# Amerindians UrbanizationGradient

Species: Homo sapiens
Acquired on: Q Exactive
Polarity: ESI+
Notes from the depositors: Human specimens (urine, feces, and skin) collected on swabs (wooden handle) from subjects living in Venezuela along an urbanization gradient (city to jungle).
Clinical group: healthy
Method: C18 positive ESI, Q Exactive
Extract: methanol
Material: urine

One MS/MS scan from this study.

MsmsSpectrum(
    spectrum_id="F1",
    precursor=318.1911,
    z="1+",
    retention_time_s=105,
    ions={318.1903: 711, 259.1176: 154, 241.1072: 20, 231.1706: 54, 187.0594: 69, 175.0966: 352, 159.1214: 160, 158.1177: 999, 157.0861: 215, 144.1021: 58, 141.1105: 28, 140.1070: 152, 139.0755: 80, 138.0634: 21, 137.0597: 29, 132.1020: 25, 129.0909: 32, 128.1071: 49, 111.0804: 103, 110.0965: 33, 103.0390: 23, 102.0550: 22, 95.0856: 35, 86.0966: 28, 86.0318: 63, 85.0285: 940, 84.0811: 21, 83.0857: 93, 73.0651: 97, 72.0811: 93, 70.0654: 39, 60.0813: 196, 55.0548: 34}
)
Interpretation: acylcarnitine; CAR 8:1;O2; C15H27NO6; [M+H]+. The places of the oxygens and of any double bond are not determined.
Peak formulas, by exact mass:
60.0813 C3H10N+
72.0811 C4H10N+
73.0651 C4H9O+
83.0857 C6H11+
85.0285 C4H5O2+
111.0804 C7H11O+
128.1071 C7H14NO+
139.0755 C8H11O2+
140.1070 C8H14NO+
144.1021 C7H14NO2+
157.0861 C8H13O3+
158.1177 C8H16NO2+
175.0966 C8H15O4+
187.0594 C8H11O5+
259.1176 C12H19O6+ loss of C3H9N
318.1903 C15H28NO6+ (precursor)
